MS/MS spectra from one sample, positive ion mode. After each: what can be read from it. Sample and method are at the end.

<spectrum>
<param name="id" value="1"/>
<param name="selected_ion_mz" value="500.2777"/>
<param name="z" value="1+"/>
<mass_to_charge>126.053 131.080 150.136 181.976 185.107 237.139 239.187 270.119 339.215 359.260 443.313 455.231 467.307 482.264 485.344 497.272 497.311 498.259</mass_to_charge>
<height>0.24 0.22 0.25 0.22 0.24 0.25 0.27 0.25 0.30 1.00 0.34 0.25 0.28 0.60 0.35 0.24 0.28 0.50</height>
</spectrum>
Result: Level 4: C25H43NO7P+. Retention time: 413 s.
Fragment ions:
359.260 = C23H35O3+

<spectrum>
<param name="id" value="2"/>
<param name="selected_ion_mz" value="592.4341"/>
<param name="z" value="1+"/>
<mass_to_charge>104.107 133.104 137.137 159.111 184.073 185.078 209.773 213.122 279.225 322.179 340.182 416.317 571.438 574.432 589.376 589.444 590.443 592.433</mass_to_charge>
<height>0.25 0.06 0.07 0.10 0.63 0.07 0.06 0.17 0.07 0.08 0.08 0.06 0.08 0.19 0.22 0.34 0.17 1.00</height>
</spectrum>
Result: LPC 23:1, C31H62NO7P, [M+H]+; lysophosphatidylcholine by its class-specific fragments. Double-bond position and branching are not determined. Retention time: 604 s.
Fragment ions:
592.433 = C31H63NO7P+ precursor
322.179 = C14H29NO5P+
104.107 = C5H14NO+

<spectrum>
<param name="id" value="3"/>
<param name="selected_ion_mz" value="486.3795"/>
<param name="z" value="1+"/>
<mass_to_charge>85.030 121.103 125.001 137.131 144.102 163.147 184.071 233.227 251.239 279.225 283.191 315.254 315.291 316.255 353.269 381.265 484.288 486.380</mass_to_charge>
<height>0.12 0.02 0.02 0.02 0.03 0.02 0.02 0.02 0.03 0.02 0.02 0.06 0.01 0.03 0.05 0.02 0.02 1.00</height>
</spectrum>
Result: Fragments are those of a acylcarnitine. Mass fits CAR 20:1;O2, C27H51NO6, as [M+H]+. The places of the oxygens and of any double bond are not determined. Retention time: 463 s.
Fragment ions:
486.380 = C27H52NO6+ precursor
353.269 = C21H37O4+
315.291 = C19H39O3+
315.254 = C18H35O4+
283.191 = C16H27O4+
251.239 = C17H31O+
233.227 = C17H29+
144.102 = C7H14NO2+
85.030 = C4H5O2+

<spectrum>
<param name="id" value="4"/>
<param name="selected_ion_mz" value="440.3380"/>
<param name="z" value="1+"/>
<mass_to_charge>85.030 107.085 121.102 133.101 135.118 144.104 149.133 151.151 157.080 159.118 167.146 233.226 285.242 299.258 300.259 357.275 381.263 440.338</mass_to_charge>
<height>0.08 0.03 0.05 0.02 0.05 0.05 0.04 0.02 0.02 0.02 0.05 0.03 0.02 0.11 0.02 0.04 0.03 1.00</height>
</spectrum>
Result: Level 3: CAR 18:2;O | C25H45NO5 | [M+H]+. Retention time: 406 s.
Fragment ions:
440.338 = C25H46NO5+ precursor
381.263 = C22H37O5+ (loss of C3H9N)
299.258 = C18H35O3+
285.242 = C17H33O3+
233.226 = C17H29+
159.118 = C12H15+
149.133 = C11H17+
135.118 = C10H15+
133.101 = C10H13+
121.102 = C9H13+
107.085 = C8H11+

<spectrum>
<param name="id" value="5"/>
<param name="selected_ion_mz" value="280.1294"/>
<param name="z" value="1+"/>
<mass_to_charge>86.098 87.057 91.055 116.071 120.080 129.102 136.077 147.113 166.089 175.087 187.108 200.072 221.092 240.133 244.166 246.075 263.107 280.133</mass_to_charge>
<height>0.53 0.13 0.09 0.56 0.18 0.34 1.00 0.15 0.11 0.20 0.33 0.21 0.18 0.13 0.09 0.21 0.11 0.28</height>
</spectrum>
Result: C13H18N3O4+; most likely C13H17N3O4 as [M+H]+. No structure assigned. Likely class: Carboxylic acids and derivatives. Retention time: 109 s.
Fragment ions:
280.133 = C13H18N3O4+ precursor
221.092 = C11H13N2O3+ (loss of C2H5NO)
200.072 = C12H10NO2+ (loss of CH8N2O2)
187.108 = C8H15N2O3+ (loss of C5H3NO)
175.087 = C10H11N2O+
136.077 = C8H10NO+
129.102 = C6H13N2O+
120.080 = C8H10N+
116.071 = C5H10NO2+
91.055 = C7H7+
Structure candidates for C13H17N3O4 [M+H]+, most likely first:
asparaginyl-phenylalanine, NC(=O)CC(N)C(=O)NC(Cc1ccccc1)C(=O)O 0.30
not listed 0.70

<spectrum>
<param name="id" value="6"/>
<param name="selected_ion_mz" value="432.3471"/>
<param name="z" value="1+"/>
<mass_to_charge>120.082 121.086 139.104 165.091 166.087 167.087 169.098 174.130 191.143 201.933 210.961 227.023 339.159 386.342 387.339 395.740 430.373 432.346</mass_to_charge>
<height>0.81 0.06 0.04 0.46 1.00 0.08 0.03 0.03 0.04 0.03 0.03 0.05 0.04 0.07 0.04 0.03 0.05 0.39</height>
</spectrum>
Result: N-Stearoyl phenylalanine, CCCCCCCCCCCCCCCCCC(=O)NC(Cc1ccccc1)C(=O)O or a close isomer (C27H45NO3, [M+H]+). Likely class: Carboxylic acids and derivatives. Retention time: 668 s.
Fragment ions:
432.346 = C27H46NO3+ precursor
386.342 = C26H44NO+ (loss of CH2O2)
166.087 = C9H12NO2+
165.091 = C10H13O2+
120.082 = C8H10N+
Structure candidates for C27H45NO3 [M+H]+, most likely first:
N-Stearoyl phenylalanine, CCCCCCCCCCCCCCCCCC(=O)NC(Cc1ccccc1)C(=O)O 0.94
not listed 0.06

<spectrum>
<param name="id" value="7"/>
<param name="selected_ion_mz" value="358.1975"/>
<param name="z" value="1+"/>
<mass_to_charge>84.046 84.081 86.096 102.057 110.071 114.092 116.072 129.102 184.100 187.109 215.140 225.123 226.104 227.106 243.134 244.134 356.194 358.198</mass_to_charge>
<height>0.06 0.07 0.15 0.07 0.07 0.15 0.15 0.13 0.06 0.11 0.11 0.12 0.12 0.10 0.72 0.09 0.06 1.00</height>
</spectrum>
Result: C16H28N3O6+; most likely C16H27N3O6 as [M+H]+. No structure assigned. Likely class: Carboxylic acids and derivatives. Retention time: 108 s.
Fragment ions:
358.198 = C16H28N3O6+ precursor
244.134 = C15H18NO2+
243.134 = C11H19N2O4+
227.106 = C13H13N3O+•
226.104 = C6H16N3O6+
215.140 = C10H19N2O3+
187.109 = C8H15N2O3+
129.102 = C6H13N2O+
116.072 = C5H10NO2+
114.092 = C6H12NO+
110.071 = C5H8N3+
86.096 = C5H12N+
84.081 = C5H10N+
Structure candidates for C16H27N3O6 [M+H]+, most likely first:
NCCCCCC(=O)NC(CCC(=O)O)C(=O)N1CCCC1C(=O)O (in silico) 0.17
not listed 0.83

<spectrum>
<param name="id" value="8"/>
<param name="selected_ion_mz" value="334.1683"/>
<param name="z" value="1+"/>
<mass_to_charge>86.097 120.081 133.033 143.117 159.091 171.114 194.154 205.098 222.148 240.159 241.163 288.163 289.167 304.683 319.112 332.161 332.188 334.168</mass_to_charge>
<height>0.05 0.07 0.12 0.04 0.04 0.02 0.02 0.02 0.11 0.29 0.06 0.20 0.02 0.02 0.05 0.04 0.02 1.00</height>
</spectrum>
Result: C15H28NO5S+; most likely C15H27NO5S as [M+H]+. No structure assigned. Likely class: Carboxylic acids and derivatives. Retention time: 177 s.
Fragment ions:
334.168 = C15H28NO5S+ precursor
288.163 = C14H26NO3S+ (loss of CH2O2)
240.159 = C13H22NO3+ (loss of C2H6O2S)
222.148 = C13H20NO2+
194.154 = C12H20NO+
133.033 = C5H9O2S+
120.081 = C8H10N+
86.097 = C5H12N+
Structure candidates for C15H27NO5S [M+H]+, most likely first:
CSCCC(NC(=O)CCCCCCCCC(=O)O)C(=O)O (in silico) 0.16
not listed 0.84

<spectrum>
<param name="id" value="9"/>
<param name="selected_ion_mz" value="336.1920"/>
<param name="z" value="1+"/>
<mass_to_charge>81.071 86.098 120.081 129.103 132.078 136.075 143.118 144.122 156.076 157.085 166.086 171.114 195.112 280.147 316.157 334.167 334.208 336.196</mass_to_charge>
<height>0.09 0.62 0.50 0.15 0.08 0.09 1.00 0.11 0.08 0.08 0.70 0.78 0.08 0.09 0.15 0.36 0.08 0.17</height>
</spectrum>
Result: C17H26N3O4+; most likely C17H25N3O4 as [M+H]+. No structure assigned. Retention time: 182 s.
Fragment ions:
336.196 = C17H26N3O4+ precursor
171.114 = C8H15N2O2+
166.086 = C9H12NO2+
143.118 = C7H15N2O+
136.075 = C8H10NO+
129.103 = C6H13N2O+
120.081 = C8H10N+
81.071 = C6H9+
Structure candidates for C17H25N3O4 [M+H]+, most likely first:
Gly-Leu-Phe, CC(C)CC(NC(=O)CN)C(=O)NC(Cc1ccccc1)C(=O)O 0.19
Leu-Gly-Phe, CC(C)CC(N)C(=O)NCC(=O)NC(Cc1ccccc1)C(=O)O 0.05
Val-Ala-Phe, CC(NC(=O)C(N)C(C)C)C(=O)NC(Cc1ccccc1)C(=O)O 0.04
not listed 0.72

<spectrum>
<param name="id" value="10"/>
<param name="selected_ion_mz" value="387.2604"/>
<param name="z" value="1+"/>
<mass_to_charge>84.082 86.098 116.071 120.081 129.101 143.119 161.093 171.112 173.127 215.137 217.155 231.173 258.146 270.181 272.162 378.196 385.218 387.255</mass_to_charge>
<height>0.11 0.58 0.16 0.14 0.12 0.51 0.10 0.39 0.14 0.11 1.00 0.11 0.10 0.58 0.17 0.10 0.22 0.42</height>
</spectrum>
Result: C18H35N4O5+; most likely C18H34N4O5 as [M+H]+. No structure assigned. Likely class: Polypeptides. Retention time: 145 s.
Fragment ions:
272.162 = C12H22N3O4+
270.181 = C13H24N3O3+
258.146 = C11H20N3O4+
217.155 = C10H21N2O3+
161.093 = C6H13N2O3+
143.119 = C7H15N2O+
120.081 = C8H10N+
116.071 = C5H10NO2+

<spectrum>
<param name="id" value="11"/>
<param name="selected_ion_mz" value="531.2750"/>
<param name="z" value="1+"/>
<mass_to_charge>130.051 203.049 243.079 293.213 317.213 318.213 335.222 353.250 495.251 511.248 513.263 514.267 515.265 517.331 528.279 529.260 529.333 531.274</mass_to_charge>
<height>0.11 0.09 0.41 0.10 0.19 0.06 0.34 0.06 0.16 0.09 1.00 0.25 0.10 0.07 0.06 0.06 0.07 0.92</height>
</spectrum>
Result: Ion formula C33H39O6+; adduct and structure open. Retention time: 260 s.
Fragment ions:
531.274 = C33H39O6+ precursor
513.263 = C33H37O5+ (loss of H2O)
353.250 = C24H33O2+
335.222 = C20H31O4+
317.213 = C20H29O3+
293.213 = C18H29O3+

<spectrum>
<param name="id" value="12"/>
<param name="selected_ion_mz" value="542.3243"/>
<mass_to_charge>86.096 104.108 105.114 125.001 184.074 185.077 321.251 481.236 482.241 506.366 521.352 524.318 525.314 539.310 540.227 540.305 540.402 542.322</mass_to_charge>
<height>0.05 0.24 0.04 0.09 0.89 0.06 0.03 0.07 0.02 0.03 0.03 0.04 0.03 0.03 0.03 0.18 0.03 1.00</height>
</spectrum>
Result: No confident match or formula. Retention time: 415 s.

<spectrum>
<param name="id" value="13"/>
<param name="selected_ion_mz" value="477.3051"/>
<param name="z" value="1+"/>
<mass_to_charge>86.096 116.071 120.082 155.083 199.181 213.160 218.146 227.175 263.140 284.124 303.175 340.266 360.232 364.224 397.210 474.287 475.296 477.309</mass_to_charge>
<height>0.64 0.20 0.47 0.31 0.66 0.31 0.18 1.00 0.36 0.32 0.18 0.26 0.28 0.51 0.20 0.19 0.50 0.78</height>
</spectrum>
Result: C23H42N4NaO5+; most likely C23H42N4O5 as [M+Na]+. No structure assigned. Likely class: Polypeptides. Another ion of the same compound would help confirm this. Retention time: 200 s.
Fragment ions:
477.309 = C23H42N4NaO5+ precursor
263.140 = C14H19N2O3+
227.175 = C10H24N2NaO2+
213.160 = C11H21N2O2+
199.181 = C11H23N2O+
120.082 = C8H10N+
116.071 = C5H10NO2+
86.096 = C5H12N+

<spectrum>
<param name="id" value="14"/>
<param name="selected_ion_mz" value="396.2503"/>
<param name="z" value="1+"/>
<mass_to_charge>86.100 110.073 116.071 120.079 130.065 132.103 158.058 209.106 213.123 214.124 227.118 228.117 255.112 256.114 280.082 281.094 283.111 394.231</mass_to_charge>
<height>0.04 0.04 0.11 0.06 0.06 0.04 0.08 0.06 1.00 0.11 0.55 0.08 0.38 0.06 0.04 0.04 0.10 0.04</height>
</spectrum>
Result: C20H34N3O5+; most likely C20H33N3O5 as [M+H]+. No structure assigned. Likely class: Polypeptides. Retention time: 212 s.
Fragment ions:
255.112 = C12H17NO5+•
213.123 = C10H17N2O3+
132.103 = C6H14NO2+
130.065 = C9H8N+
116.071 = C5H10NO2+
110.073 = C5H8N3+
Structure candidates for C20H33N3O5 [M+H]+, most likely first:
CCCC(=O)NC(C(=O)N1CCCC1C(=O)N1CCCC1C(=O)O)C(C)CC (in silico) 0.16
not listed 0.84

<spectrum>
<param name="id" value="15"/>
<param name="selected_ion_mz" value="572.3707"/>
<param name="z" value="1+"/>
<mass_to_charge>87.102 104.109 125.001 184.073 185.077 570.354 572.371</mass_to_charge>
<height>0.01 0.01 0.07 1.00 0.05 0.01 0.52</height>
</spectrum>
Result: Ion formula C30H55NO7P+; adduct and structure open. Likely class: Glycerophospholipids. Retention time: 473 s.
Fragment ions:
572.371 = C30H55NO7P+ precursor
184.073 = C9H12O4+•
125.001 = C2H6O4P+

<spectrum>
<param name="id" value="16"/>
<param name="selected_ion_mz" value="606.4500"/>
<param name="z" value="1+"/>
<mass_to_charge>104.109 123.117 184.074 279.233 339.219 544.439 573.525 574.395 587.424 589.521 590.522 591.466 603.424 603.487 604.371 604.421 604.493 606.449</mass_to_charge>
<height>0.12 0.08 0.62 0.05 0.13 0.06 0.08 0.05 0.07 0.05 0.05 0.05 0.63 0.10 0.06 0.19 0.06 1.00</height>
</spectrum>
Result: Level 3: LPC 24:1 | C32H64NO7P | [M+H]+. Retention time: 635 s.
Fragment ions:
606.449 = C32H65NO7P+ precursor
279.233 = C18H31O2+
184.074 = C5H15NO4P+
123.117 = C9H15+

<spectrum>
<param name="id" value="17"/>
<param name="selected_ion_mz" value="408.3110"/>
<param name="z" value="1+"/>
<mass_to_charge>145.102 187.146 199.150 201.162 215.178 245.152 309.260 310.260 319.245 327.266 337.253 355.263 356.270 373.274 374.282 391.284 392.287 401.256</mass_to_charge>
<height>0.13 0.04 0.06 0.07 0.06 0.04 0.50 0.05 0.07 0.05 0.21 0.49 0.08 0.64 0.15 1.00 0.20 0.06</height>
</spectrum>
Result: Formula C24H38O4, ion [M+NH4]+. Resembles 12-Ketolithocholic acid (CC(CCC(=O)O)C1CCC2C3CCC4CC(O)CCC4(C)C3CC(=O)C12C) but not peak for peak; possibly an isomer. Class: Lipids and lipid-like molecules > Steroids and steroid derivatives. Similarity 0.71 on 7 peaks. Retention time: 380 s.
Fragment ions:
391.284 = C24H39O4+ (loss of NH3)
373.274 = C24H37O3+ (loss of H2O + NH3)
355.263 = C24H35O2+ (loss of 2 H2O + NH3)
337.253 = C24H33O+ (loss of H9NO3)
309.260 = C23H33+ (loss of CH9NO4)

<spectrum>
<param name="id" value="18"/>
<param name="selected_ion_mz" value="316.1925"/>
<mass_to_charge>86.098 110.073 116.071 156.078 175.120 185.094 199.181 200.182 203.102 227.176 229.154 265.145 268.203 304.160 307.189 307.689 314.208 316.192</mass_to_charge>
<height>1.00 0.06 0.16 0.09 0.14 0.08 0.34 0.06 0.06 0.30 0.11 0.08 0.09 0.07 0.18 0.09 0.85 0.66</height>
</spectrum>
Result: No confident match or formula. Retention time: 121 s.

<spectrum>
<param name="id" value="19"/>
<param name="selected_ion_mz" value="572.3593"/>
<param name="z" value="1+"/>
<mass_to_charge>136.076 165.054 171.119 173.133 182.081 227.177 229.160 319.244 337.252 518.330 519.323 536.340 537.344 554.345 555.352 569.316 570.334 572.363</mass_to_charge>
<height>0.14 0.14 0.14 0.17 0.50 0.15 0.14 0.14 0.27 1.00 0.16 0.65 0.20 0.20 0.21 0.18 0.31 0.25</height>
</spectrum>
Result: Ion formula C33H50NO7+; adduct and structure open. Likely class: Steroids and steroid derivatives. Retention time: 327 s.
Fragment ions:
572.363 = C33H50NO7+ precursor
536.340 = C33H46NO5+ (loss of 2 H2O)
519.323 = C29H45NO7+•
518.330 = C33H44NO4+ (loss of 3 H2O)
337.252 = C24H33O+
319.244 = C24H31+
229.160 = C16H21O+
173.133 = C13H17+
136.076 = C8H10NO+

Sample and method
Sample origin: Mus musculus
Mass spectrometer: maXis
Preparation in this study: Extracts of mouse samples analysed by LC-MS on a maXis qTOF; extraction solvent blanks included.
Run details: genotype: wild type; model: MUP-uPA
Data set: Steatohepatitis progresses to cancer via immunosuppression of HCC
Keywords: HCC, NAFLD, NASH
Accession: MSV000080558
